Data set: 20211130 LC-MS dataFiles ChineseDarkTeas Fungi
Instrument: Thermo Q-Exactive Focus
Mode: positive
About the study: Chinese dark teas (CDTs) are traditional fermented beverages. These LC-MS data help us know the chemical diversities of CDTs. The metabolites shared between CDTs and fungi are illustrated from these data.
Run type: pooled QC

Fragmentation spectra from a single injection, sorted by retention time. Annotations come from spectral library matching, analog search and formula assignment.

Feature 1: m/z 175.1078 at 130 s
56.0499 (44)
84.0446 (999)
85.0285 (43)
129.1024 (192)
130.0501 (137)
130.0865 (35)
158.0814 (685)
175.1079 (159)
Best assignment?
Neutral formula C7H14N2O3 ([M+H]+); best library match Theanine, SMILES CCNC(=O)CCC(N)C(=O)O. Could also be N-Alpha-Acetyl-Ornithine (CC(=O)NC(CCCN)C(=O)O).
Peaks:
- 56.0499 = C3H6N+ loss of C4H9NO3
- 84.0446 = C4H6NO+ loss of C3H9NO2
- 85.0285 = C4H5O2+ loss of C3H10N2O
- 129.1024 = C6H13N2O+ loss of CH2O2
- 130.0501 = C5H8NO3+ loss of C2H7N
- 130.0865 = C6H12NO2+ loss of CH3NO
- 158.0814 = C7H12NO3+ loss of NH3
- 175.1079 = precursor

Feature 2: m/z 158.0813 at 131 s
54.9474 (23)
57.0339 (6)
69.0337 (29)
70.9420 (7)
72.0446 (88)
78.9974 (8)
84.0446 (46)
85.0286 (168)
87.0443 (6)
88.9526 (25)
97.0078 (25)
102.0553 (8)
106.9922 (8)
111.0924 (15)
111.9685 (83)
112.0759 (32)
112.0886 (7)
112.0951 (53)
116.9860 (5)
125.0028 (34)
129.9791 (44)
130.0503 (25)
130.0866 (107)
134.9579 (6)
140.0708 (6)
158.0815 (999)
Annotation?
Composition C7H12NO3+; not identified further. May be an in-source fragment.
Peaks:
- 69.0337 = C4H5O+ loss of C3H7NO2
- 72.0446 = C3H6NO+ loss of C4H6O2
- 84.0446 = C4H6NO+ loss of C3H6O2
- 85.0286 = C4H5O2+ loss of C3H7NO
- 102.0553 = C4H8NO2+ loss of C3H4O
- 112.0759 = C6H10NO+ loss of CH2O2
- 130.0503 = C5H8NO3+ loss of C2H4
- 130.0866 = C6H12NO2+ loss of CO
- 158.0815 = precursor

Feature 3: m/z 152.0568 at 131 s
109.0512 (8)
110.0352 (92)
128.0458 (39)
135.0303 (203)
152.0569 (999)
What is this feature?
Composition C5H6N5O+; not identified further.
Peaks:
- 109.0512 = C4H5N4+ loss of HNCO
- 110.0352 = C4H4N3O+ loss of CH2N2
- 135.0303 = C5H3N4O+ loss of NH3
- 152.0569 = precursor

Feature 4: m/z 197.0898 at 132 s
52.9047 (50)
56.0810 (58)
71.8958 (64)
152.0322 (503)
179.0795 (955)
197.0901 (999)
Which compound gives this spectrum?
Ion C7H14N2NaO3+, likely [M+Na]+ of C7H14N2O3; structure open. Class: Carboxylic acids and derivatives.
Ranked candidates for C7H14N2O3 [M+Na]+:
- 0.27 Theanine, CCNC(=O)CCC(N)C(=O)O
- 0.03 Glutamine, N-ethyl-, CCNC(CCC(N)=O)C(=O)O
- 0.70 something else
Peaks:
- 152.0322 = C5H7NNaO3+ loss of C2H7N
- 179.0795 = C7H12N2NaO2+ loss of H2O
- 197.0901 = precursor

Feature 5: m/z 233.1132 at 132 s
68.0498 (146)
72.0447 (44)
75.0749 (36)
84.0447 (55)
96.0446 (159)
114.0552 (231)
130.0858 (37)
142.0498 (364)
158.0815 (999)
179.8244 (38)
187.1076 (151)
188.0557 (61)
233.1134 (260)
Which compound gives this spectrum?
Ion C9H17N2O5+, likely [M+H]+ of C9H16N2O5; structure open. Class: Carboxylic acids and derivatives.
Peaks:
- 68.0498 = C4H6N+ loss of C5H11NO5
- 72.0447 = C3H6NO+ loss of C6H11NO4
- 84.0447 = C4H6NO+ loss of C5H11NO4
- 96.0446 = C5H6NO+ loss of C4H11NO4
- 114.0552 = C5H8NO2+ loss of C4H9NO3
- 142.0498 = C6H8NO3+ loss of C3H9NO2
- 158.0815 = C7H12NO3+ loss of C2H5NO2
- 187.1076 = C8H15N2O3+ loss of CH2O2
- 188.0557 = C7H10NO5+ loss of C2H7N
- 233.1134 = precursor

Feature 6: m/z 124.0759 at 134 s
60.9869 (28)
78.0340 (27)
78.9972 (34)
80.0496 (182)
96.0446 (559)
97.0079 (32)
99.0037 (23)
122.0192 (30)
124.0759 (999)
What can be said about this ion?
Composition C7H10NO+; not identified further.
Ranked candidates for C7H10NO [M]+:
- 0.23 1-ethylpyridin-1-ium-3-ol, CC[n+]1cccc(O)c1
- 0.77 something else
Peaks:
- 78.0340 = C5H4N+ loss of C2H6O
- 80.0496 = C5H6N+ loss of C2H4O
- 96.0446 = C5H6NO+ loss of C2H4
- 124.0759 = precursor

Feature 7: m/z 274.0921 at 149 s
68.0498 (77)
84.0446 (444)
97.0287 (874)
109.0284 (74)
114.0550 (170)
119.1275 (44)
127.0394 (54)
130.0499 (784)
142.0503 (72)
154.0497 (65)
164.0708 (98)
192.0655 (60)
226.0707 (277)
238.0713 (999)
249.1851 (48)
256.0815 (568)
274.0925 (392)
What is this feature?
Composition C11H16NO7+; not identified further.
Ranked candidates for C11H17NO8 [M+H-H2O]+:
- 0.12 N-Fructosyl pyroglutamate, O=C(O)C1CCC(=O)N1CC1(O)OC(CO)C(O)C1O
- 0.07 O=C(O)C1CCC(=O)N1CC1(O)OCC(O)C(O)C1O
- 0.04 O=C(CN1C(=O)CCC1C(=O)O)C(O)C(O)C(O)CO
- 0.77 something else
Peaks:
- 68.0498 = C4H6N+
- 84.0446 = C4H6NO+ loss of C7H10O6
- 97.0287 = C5H5O2+ loss of C6H11NO5
- 109.0284 = C6H5O2+ loss of C5H11NO5
- 114.0550 = C5H8NO2+ loss of C6H8O5
- 127.0394 = C6H7O3+ loss of C5H9NO4
- 130.0499 = C5H8NO3+ loss of C6H8O4
- 142.0503 = C6H8NO3+ loss of C5H8O4
- 154.0497 = C7H8NO3+ loss of C4H8O4
- 164.0708 = C9H10NO2+ loss of C2H6O5
- 192.0655 = C10H10NO3+ loss of CH6O4
- 226.0707 = C10H12NO5+ loss of CH4O2
- 238.0713 = C11H12NO5+ loss of 2 H2O
- 256.0815 = C11H14NO6+ loss of H2O
- 274.0925 = precursor

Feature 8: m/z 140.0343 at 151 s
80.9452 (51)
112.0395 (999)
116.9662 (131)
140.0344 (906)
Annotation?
Ion C6H6NO3+, likely [M+H]+ of C6H5NO3; structure open.
Ranked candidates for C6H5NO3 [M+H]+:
- 0.06 6-oxo-1H-pyridine-2-carboxylic acid, O=C(O)c1cccc(=O)[nH]1
- 0.04 5-Hydroxypicolinic acid, O=C(O)c1ccc(O)cn1
- 0.90 something else
Peaks:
- 112.0395 = C5H6NO2+ loss of CO
- 140.0344 = precursor

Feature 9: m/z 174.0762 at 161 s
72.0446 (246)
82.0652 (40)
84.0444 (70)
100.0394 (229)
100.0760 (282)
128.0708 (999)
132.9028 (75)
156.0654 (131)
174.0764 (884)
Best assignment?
Composition C7H12NO4+; not identified further.
Peaks:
- 72.0446 = C3H6NO+ loss of C4H6O3
- 82.0652 = C5H8N+ loss of C2H4O4
- 84.0444 = C4H6NO+ loss of C3H6O3
- 100.0394 = C4H6NO2+ loss of C3H6O2
- 100.0760 = C5H10NO+ loss of C2H2O3
- 128.0708 = C6H10NO2+ loss of CH2O2
- 156.0654 = C7H10NO3+ loss of H2O
- 174.0764 = precursor

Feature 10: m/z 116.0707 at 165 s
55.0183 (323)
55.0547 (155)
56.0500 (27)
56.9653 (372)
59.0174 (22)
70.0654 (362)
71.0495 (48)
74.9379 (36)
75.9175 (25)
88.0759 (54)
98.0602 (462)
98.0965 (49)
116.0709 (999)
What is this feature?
Composition C5H10NO2+; not identified further.
Peaks:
- 55.0183 = C3H3O+ loss of C2H7NO
- 55.0547 = C4H7+ loss of CH3NO2
- 56.0500 = C3H6N+ loss of C2H4O2
- 70.0654 = C4H8N+ loss of CH2O2
- 71.0495 = C4H7O+ loss of CH3NO
- 88.0759 = C4H10NO+ loss of CO
- 98.0602 = C5H8NO+ loss of H2O
- 116.0709 = precursor

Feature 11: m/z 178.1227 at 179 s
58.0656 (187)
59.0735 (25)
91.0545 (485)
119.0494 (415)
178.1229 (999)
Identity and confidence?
Composition C11H16NO+; not identified further.
Ranked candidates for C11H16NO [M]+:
- 0.34 (3-formylphenyl)methyl-trimethylazanium, C[N+](C)(C)Cc1cccc(C=O)c1
- 0.27 (2-formylphenyl)methyl-trimethylazanium, C[N+](C)(C)Cc1ccccc1C=O
- 0.16 trimethyl(phenacyl)azanium, C[N+](C)(C)CC(=O)c1ccccc1
- 0.04 (4-formylphenyl)methyl-trimethylazanium, C[N+](C)(C)Cc1ccc(C=O)cc1
- 0.19 something else
Peaks:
- 58.0656 = C3H8N+ loss of C8H8O
- 91.0545 = C7H7+ loss of C4H9NO
- 119.0494 = C8H7O+ loss of C3H9N
- 178.1229 = precursor

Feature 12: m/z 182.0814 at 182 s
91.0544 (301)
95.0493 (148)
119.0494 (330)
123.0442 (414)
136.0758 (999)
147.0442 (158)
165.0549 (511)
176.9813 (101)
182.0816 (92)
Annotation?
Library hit: Tyrosine; C9H11NO3; [M+H]+; NC(Cc1ccc(O)cc1)C(=O)O.
Peaks:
- 91.0544 = C7H7+ loss of C2H5NO3
- 95.0493 = C6H7O+ loss of C3H5NO2
- 119.0494 = C8H7O+ loss of CH5NO2
- 123.0442 = C7H7O2+ loss of C2H5NO
- 136.0758 = C8H10NO+ loss of CH2O2
- 147.0442 = C9H7O2+ loss of H2O + NH3
- 165.0549 = C9H9O3+ loss of NH3
- 182.0816 = precursor

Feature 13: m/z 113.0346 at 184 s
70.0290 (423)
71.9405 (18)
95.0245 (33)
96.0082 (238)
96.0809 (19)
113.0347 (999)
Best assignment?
Ion C4H5N2O2+, likely [M+H]+ of C4H4N2O2; structure open.
Ranked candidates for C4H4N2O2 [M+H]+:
- 0.39 Uracil, O=c1cc[nH]c(=O)[nH]1
- 0.61 something else
Peaks:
- 70.0290 = C3H4NO+ loss of HNCO
- 95.0245 = C4H3N2O+ loss of H2O
- 96.0082 = C4H2NO2+ loss of NH3
- 113.0347 = precursor

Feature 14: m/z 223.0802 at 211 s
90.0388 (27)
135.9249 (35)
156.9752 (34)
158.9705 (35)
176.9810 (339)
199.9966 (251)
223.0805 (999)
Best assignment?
Not annotated.

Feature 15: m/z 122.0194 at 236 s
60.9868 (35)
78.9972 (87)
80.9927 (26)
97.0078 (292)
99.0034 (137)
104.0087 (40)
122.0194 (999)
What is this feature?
Not annotated.

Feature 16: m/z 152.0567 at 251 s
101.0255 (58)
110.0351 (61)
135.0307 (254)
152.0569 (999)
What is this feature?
Composition C5H6N5O+; not identified further.
Peaks:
- 110.0351 = C4H4N3O+ loss of CH2N2
- 135.0307 = C5H3N4O+ loss of NH3
- 152.0569 = precursor

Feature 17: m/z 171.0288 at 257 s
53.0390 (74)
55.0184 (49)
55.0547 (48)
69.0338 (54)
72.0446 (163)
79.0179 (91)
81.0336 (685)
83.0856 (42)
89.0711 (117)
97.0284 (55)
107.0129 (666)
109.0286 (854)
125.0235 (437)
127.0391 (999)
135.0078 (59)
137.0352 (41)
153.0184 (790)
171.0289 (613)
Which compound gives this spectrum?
[M+H]+ of Gallic acid (C7H6O5); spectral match. O=C(O)c1cc(O)c(O)c(O)c1.
Peaks:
- 53.0390 = C4H5+ loss of C3H2O5
- 55.0184 = C3H3O+ loss of C4H4O4
- 69.0338 = C4H5O+ loss of C3H2O4
- 81.0336 = C5H5O+ loss of C2H2O4
- 97.0284 = C5H5O2+ loss of C2H2O3
- 109.0286 = C6H5O2+ loss of CH2O3
- 125.0235 = C6H5O3+ loss of CH2O2
- 127.0391 = C6H7O3+ loss of CO2
- 153.0184 = C7H5O4+ loss of H2O
- 171.0289 = precursor

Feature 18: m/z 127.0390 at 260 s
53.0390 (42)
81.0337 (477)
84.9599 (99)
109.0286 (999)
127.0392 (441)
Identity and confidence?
Composition C6H7O3+; not identified further. May be an in-source fragment.
Peaks:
- 53.0390 = C4H5+ loss of C2H2O3
- 81.0337 = C5H5O+ loss of CH2O2
- 109.0286 = C6H5O2+ loss of H2O
- 127.0392 = precursor

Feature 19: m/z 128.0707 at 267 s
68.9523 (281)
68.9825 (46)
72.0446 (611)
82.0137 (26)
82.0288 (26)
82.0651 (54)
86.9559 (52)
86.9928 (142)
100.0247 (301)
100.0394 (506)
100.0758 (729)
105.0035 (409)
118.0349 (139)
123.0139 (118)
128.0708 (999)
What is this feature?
Composition C6H10NO2+; not identified further.
Ranked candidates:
- 0.30 N-Ethylsuccinimide, CCN1C(=O)CCC1=O as [M+H]+
- 0.04 4-(ethylamino)-4-oxobutanoic acid, CCNC(=O)CCC(=O)O as [M+H-H2O]+ (in silico)
- 0.66 something else
Peaks:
- 72.0446 = C3H6NO+ loss of C3H4O
- 82.0651 = C5H8N+ loss of CH2O2
- 100.0394 = C4H6NO2+ loss of C2H4
- 100.0758 = C5H10NO+ loss of CO
- 128.0708 = precursor

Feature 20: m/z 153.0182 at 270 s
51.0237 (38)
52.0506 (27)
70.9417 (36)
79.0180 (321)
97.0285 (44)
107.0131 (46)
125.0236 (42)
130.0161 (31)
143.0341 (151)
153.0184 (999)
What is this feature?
Gallic acid, O=C(O)c1cc(O)c(O)c(O)c1; C7H6O5, [M+H-H2O]+. No standard was run.
Ranked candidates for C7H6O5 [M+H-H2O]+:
- 0.98 Gallic acid, O=C(O)c1cc(O)c(O)c(O)c1
- 0.02 something else
Peaks:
- 51.0237 = C4H3+ loss of C3H2O4
- 79.0180 = C5H3O+ loss of C2H2O3
- 97.0285 = C5H5O2+ loss of C2O2
- 125.0236 = C6H5O3+ loss of CO
- 153.0184 = precursor

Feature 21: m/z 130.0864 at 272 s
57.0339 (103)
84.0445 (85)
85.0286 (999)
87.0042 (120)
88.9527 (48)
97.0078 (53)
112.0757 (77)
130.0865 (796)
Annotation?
Composition C6H12NO2+; not identified further.
Peaks:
- 57.0339 = C3H5O+ loss of C3H7NO
- 84.0445 = C4H6NO+ loss of C2H6O
- 85.0286 = C4H5O2+ loss of C2H7N
- 112.0757 = C6H10NO+ loss of H2O
- 130.0865 = precursor

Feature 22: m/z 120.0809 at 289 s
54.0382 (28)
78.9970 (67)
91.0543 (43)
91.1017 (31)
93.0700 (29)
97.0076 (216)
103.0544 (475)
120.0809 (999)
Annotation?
Composition C8H10N+; not identified further.
Peaks:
- 91.0543 = C7H7+ loss of CH3N
- 93.0700 = C7H9+ loss of HCN
- 103.0544 = C8H7+ loss of NH3
- 120.0809 = precursor
